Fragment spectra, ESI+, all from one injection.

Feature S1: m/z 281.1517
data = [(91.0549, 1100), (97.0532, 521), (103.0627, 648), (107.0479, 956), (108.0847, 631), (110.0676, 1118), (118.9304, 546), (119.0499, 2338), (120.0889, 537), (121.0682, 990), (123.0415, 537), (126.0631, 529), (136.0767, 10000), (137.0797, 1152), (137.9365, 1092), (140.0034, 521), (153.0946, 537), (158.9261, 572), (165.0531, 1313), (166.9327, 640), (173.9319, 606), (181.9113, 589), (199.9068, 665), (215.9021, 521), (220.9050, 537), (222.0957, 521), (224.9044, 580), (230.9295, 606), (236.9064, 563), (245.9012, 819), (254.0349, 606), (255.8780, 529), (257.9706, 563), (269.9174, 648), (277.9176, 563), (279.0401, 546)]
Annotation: Ion C14H21N2O4+, likely [M+H]+ of C14H20N2O4; structure open. Class: Carboxylic acids and derivatives. Confidence 0.97. RT = 1.0 min.
Peak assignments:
91.0549 = C7H7+
119.0499 = C8H7O+
123.0415 = C2H7N2O4+
136.0767 = C8H10NO+

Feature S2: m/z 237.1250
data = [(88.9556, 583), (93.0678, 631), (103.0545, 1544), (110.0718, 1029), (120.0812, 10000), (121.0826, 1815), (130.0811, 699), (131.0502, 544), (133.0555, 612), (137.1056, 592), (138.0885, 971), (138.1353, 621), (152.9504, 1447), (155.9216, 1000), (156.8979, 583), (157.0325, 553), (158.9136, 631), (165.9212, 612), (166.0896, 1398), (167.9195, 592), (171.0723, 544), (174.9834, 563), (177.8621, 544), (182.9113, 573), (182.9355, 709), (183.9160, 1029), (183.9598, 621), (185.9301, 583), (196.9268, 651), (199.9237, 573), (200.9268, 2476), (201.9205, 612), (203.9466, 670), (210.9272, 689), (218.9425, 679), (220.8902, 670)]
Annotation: Composition C12H17N2O3+; not identified further. Class: Carboxylic acids and derivatives. Confidence 0.94. RT = 1.2 min.
Peak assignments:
103.0545 = C8H7+
120.0812 = C8H10N+
131.0502 = C9H7O+
Possible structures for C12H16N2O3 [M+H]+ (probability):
beta-Ala-Phe, NCCC(=O)NC(Cc1ccccc1)C(=O)O: 0.19
Ala-phe, CC(N)C(=O)NC(Cc1ccccc1)C(=O)O: 0.05
other: 0.76

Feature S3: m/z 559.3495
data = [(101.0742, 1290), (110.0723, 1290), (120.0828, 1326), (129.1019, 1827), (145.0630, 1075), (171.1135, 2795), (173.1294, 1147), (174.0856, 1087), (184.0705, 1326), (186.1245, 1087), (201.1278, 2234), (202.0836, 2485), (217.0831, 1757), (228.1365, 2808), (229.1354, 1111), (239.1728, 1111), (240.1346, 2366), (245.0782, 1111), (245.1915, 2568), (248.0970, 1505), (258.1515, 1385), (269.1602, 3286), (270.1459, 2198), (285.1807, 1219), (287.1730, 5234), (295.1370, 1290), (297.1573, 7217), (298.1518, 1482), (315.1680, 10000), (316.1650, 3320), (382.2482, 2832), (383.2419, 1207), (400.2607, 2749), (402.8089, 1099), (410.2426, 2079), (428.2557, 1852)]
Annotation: Ion C25H47N6O8+, likely [M+H]+ of C25H46N6O8; structure open. Class: Carboxylic acids and derivatives. Confidence 0.93. RT = 3.4 min.
Peak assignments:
110.0723 = C5H8N3+
171.1135 = C8H15N2O2+
173.1294 = C8H17N2O2+
186.1245 = C8H16N3O2+
201.1278 = C14H17O+
202.0836 = C7H12N3O4+
217.0831 = C8H13N2O5+
229.1354 = C14H17N2O+
239.1728 = C8H23N4O4+
240.1346 = C11H18N3O3+
245.1915 = C17H25O+
248.0970 = C16H12N2O+•
258.1515 = C16H20NO2+
269.1602 = C11H25O7+
270.1459 = C12H20N3O4+
285.1807 = C12H23N5O3+•
287.1730 = C12H23N4O4+
295.1370 = C8H19N6O6+
315.1680 = C13H23N4O5+
316.1650 = C14H24N2O6+•
400.2607 = C23H34N3O3+
410.2426 = C19H32N5O5+
428.2557 = C24H34N3O4+

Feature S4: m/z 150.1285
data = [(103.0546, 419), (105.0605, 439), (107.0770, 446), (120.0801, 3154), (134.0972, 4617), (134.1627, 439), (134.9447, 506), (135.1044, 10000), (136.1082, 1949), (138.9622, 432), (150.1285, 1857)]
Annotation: Unassigned. RT = 5.5 min

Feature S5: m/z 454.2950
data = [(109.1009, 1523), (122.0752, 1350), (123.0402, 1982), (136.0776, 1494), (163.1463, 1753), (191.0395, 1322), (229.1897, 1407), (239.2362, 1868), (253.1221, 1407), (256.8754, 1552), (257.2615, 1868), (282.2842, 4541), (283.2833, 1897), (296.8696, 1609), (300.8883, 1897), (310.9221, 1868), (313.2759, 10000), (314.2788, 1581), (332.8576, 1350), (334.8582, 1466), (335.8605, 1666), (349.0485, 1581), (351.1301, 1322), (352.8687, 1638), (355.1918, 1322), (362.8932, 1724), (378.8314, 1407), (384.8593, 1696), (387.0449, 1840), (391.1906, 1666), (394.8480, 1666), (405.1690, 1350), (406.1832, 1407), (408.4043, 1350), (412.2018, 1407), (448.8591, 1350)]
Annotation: LPE 16:0, C21H44NO7P, [M+H]+; lysophosphatidylethanolamine by its class-specific fragments. RT = 6.2 min.
Peak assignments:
109.1009 = C8H13+
253.1221 = C10H22O5P+
313.2759 = C19H37O3+

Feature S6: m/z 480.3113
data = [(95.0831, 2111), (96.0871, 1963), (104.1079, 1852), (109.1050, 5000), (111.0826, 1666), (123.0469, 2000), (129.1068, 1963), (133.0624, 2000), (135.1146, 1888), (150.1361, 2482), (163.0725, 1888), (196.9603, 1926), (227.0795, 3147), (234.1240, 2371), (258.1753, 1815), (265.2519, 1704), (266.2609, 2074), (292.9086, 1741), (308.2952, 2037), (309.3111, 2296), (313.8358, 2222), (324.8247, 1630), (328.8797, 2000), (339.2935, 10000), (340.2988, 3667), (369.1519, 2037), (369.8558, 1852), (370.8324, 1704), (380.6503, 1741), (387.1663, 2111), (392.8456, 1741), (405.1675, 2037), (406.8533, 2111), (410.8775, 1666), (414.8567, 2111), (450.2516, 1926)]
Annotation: Level 3: LPE 18:1 | C23H46NO7P | [M+H]+. RT = 6.3 min.
Peak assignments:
308.2952 = C20H38NO+

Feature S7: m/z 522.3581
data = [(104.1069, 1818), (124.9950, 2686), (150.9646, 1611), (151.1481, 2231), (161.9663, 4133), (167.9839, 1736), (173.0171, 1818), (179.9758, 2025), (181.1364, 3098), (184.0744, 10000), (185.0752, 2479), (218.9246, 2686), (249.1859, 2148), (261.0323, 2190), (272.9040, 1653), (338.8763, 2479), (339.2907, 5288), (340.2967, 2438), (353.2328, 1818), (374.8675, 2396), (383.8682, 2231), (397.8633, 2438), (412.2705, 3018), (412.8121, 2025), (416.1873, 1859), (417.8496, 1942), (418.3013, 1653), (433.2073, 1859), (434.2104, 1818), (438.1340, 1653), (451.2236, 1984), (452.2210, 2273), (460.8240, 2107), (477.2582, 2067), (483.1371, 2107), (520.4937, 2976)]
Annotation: LPC 18:1, C26H52NO7P, [M+H]+; lysophosphatidylcholine by its class-specific fragments. RT = 6.4 min.
Peak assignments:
104.1069 = C5H14NO+
151.1481 = C11H19+
184.0744 = C5H15NO4P+
249.1859 = C16H25O2+
339.2907 = C21H39O3+

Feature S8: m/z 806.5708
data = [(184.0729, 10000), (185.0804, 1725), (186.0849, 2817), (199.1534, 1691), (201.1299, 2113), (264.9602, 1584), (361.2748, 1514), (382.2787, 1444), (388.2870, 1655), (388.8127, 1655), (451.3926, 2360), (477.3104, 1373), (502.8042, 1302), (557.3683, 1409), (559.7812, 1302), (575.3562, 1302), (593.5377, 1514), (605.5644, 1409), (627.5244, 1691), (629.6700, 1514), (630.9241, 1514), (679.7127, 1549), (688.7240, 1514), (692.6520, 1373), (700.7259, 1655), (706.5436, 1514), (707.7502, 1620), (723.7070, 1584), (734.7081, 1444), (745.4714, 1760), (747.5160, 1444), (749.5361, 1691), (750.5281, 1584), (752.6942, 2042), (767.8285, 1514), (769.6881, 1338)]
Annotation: Level 3: PC 38:6 | C46H80NO8P | [M+H]+. RT = 7.4 min.
Peak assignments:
361.2748 = C23H37O3+
388.2870 = C24H38NO3+
451.3926 = C25H56O4P+
557.3683 = C33H52NO4P+•
749.5361 = C43H76NO7P+•

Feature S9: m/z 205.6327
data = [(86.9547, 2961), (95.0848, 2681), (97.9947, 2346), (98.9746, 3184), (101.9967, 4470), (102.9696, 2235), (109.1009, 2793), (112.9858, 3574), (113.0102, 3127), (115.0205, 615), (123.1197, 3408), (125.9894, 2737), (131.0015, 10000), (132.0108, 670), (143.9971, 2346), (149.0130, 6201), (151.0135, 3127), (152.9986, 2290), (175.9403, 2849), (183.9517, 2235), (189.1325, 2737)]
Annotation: Unknown. RT = 7.6 min

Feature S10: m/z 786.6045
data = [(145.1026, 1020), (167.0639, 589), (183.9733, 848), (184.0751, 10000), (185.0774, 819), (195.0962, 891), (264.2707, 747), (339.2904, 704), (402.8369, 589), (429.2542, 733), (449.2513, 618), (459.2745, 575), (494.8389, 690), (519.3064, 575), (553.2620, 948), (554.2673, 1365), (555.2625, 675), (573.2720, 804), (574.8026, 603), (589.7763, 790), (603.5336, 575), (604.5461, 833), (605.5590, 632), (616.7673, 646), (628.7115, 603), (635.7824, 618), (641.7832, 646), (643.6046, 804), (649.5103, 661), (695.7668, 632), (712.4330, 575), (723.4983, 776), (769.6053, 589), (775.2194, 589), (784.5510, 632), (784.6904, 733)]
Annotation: Level 3: PC 36:2 | C44H84NO8P | [M+H]+. RT = 7.9 min.
Peak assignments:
145.1026 = C11H13+
184.0751 = C5H15NO4P+
264.2707 = C18H34N+
339.2904 = C21H39O3+
643.6046 = C43H79O3+

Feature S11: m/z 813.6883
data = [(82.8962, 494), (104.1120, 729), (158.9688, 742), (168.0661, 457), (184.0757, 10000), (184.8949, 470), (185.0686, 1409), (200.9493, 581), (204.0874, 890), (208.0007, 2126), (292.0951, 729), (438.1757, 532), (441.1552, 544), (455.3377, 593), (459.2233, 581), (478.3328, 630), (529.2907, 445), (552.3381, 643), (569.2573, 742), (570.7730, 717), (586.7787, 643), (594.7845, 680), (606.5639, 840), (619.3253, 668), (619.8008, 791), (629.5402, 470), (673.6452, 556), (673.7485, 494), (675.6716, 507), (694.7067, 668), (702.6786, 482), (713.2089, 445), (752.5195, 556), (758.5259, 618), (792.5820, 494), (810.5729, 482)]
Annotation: Fragments are those of a sphingomyelin. Mass fits SM 42:2;O2, C47H93N2O6P, as [M+H]+. RT = 8.0 min.
Peak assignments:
168.0661 = C8H10NO3+
184.0757 = C12H10NO+
185.0686 = C4H14N2O4P+
208.0007 = C5H7NO6P+
292.0951 = C11H19NO6P+
478.3328 = C24H49NO6P+
629.5402 = C36H74N2O4P+
702.6786 = C46H88NO3+

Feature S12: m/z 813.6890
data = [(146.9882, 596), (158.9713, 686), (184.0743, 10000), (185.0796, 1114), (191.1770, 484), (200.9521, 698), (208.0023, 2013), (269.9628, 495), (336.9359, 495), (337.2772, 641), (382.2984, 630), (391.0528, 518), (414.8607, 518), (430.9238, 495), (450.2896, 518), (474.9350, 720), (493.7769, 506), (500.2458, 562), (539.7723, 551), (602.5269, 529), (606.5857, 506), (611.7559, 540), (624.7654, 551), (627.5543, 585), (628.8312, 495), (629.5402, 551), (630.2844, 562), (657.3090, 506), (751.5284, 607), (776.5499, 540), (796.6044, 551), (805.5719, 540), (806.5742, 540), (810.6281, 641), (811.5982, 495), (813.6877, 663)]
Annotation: Level 3: SM 42:2;O2 | C47H93N2O6P | [M+H]+. RT = 8.6 min.
Peak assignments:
184.0743 = C5H15NO4P+
191.1770 = C9H23N2O2+
208.0023 = C5H7NO6P+
606.5857 = C39H76NO3+
627.5543 = C38H76O4P+
629.5402 = C36H74N2O4P+
813.6877 = precursor

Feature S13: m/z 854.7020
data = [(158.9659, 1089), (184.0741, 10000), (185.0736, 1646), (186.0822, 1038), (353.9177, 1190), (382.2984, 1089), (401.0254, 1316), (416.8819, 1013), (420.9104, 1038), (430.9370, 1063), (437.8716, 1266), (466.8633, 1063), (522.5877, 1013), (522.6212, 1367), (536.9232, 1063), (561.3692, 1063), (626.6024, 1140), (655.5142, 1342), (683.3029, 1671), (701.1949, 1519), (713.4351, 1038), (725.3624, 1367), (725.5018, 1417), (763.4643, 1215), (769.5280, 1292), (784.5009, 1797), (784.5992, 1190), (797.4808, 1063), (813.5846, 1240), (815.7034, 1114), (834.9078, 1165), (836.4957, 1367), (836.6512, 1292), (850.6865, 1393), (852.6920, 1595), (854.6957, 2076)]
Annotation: [M+H]+ of PC O-42:3, C50H96NO7P (rule-based lipid annotation). RT = 8.6 min.
Peak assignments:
184.0741 = C5H15NO4P+
382.2984 = C22H40NO4+

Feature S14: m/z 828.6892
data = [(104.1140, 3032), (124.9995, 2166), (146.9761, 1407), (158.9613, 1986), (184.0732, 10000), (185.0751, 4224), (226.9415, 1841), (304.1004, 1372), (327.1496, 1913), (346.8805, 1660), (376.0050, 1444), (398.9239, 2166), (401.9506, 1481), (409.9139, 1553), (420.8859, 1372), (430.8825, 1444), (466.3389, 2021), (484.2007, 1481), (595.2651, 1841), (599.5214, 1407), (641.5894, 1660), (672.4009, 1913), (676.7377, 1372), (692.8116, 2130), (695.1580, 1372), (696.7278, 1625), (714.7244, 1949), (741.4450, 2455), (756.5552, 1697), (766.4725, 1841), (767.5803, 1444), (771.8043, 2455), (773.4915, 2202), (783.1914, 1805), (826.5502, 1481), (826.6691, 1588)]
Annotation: Level 3: PC O-40:2 | C48H94NO7P | [M+H]+. RT = 8.6 min.
Peak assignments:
124.9995 = C2H6O4P+
184.0732 = C9H12O4+•
599.5214 = C36H72O4P+
676.7377 = C46H94NO+
696.7278 = C45H94NO3+

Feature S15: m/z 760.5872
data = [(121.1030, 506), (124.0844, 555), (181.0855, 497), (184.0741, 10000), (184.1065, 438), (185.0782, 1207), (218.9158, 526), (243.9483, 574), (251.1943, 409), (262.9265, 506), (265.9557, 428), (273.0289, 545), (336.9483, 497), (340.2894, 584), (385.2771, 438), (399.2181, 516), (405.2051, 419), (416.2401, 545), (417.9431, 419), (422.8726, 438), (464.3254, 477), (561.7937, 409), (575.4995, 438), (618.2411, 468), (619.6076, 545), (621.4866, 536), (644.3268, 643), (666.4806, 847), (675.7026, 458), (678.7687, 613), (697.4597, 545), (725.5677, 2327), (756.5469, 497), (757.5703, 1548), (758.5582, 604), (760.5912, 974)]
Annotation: [M+H]+ of PC 34:1, C42H82NO8P (rule-based lipid annotation). RT = 8.8 min.
Peak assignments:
184.0741 = C5H15NO4P+
385.2771 = C25H37O3+
405.2051 = C19H34O7P+
619.6076 = C41H79O3+
621.4866 = C34H70O7P+
760.5912 = precursor

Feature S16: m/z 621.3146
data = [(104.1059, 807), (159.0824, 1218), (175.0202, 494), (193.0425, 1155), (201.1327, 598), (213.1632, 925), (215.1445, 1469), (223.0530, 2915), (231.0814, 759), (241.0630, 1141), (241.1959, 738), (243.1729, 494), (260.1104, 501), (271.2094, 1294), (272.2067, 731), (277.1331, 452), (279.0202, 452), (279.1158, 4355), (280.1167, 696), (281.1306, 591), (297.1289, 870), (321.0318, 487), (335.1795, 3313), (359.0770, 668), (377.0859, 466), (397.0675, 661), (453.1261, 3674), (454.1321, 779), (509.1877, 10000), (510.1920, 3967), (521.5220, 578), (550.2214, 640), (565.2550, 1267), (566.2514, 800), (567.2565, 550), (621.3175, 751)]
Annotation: Ion C33H51O7P2+, likely [M+H]+ of C33H50O7P2; structure open. Class: Benzene and substituted derivatives. Confidence 0.91. RT = 9.1 min.
Peak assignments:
215.1445 = C15H19O+
223.0530 = C11H12O3P+
231.0814 = C17H11O+
241.0630 = C11H14O4P+
241.1959 = C18H25+
277.1331 = C9H27O5P2+
279.0202 = C9H13O6P2+
279.1158 = C15H20O3P+
281.1306 = C15H22O3P+
297.1289 = C22H17O+
453.1261 = C21H27O7P2+
509.1877 = C25H35O7P2+
621.3175 = precursor
Possible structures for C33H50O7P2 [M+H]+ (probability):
CC(C)(C)c1ccc(OP2OCC3(CO2)COP(=O)(Oc2ccc(C(C)(C)C)cc2C(C)(C)C)OC3)c(C(C)(C)C)c1: 0.30
CC(C)(C)c1ccc(OP2(=O)OCC3(CO2)COP(=O)(c2ccc(C(C)(C)C)cc2C(C)(C)C)OC3)c(C(C)(C)C)c1 (in silico): 0.04
other: 0.66

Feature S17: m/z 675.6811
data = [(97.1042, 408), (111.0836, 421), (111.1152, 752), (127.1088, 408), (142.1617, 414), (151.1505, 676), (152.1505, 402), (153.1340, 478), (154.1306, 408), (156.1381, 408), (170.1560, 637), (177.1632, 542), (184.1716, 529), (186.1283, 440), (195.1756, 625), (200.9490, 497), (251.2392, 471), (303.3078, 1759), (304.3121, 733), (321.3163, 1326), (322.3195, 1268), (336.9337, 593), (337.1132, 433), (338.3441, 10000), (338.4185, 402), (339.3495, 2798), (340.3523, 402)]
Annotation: Composition C44H87N2O2+; not identified further. Class: Fatty Acyls. Confidence 0.99. RT = 9.1 min.
Peak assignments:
184.1716 = C11H22NO+
186.1283 = C13H16N+
195.1756 = C13H23O+
251.2392 = C17H31O+
303.3078 = C22H39+
321.3163 = C22H41O+
338.3441 = C22H44NO+

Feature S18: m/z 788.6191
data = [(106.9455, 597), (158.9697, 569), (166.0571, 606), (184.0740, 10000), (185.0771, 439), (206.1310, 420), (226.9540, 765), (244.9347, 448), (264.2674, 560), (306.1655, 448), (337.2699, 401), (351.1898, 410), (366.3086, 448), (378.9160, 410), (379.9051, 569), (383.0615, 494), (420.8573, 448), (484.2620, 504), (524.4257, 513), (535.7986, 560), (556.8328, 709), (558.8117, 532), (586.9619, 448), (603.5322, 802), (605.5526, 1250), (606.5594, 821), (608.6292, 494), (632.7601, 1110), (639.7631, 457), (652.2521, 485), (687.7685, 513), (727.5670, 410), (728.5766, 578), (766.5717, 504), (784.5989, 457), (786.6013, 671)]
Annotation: [M+H]+ of PC 36:1, C44H86NO8P (rule-based lipid annotation). RT = 9.3 min.
Peak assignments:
158.9697 = CH4O7P+
184.0740 = C5H15NO4P+
524.4257 = C31H59NO3P+
605.5526 = C39H73O4+
606.5594 = C35H77NO4P+
727.5670 = C42H80O7P+ (C2H7NO lost)

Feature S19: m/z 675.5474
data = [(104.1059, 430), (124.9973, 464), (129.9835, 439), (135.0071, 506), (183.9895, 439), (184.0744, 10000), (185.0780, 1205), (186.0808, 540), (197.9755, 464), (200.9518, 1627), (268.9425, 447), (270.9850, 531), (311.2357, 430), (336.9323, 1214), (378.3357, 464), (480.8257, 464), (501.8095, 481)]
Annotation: Level 3: SM 32:1;O2 | C37H75N2O6P | [M+H]+. RT = 9.6 min.
Peak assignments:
184.0744 = C5H15NO4P+

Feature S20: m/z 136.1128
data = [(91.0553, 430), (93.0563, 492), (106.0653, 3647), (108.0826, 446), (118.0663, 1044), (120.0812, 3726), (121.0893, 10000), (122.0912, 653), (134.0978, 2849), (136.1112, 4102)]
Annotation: Composition C9H14N+; not identified further. Class: Pyridines and derivatives. Confidence 1.00. RT = 10.6 min.
Peak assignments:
91.0553 = C7H7+ (C2H7N lost)
106.0653 = C7H8N+ (C2H6 lost)
120.0812 = C8H10N+ (CH4 lost)
121.0893 = C8H11N+•
136.1112 = precursor

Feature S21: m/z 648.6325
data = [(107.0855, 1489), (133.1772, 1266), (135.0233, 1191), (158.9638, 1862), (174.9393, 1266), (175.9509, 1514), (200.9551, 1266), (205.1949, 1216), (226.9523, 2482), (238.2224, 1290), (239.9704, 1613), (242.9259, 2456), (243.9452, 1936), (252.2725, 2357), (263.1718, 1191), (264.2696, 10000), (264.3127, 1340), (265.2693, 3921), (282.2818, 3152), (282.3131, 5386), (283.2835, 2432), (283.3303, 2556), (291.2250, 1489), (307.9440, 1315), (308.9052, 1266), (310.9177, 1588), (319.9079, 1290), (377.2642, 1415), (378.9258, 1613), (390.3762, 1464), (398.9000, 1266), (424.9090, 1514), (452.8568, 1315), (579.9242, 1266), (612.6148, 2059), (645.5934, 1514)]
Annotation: Fragments are those of a ceramide. Mass fits Cer 18:1;O2/24:1, C42H81NO3, as [M+H]+. RT = 12.6 min.
Peak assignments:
107.0855 = C8H11+
264.2696 = C18H34N+
282.2818 = C18H36NO+
390.3762 = C26H48NO+

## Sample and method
Sample origin: Homo sapiens
Instrument: maXis
Preparation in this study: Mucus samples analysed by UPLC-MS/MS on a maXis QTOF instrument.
Material: lung mucus (sputum)
Data set: CF sinusitis samples
MassIVE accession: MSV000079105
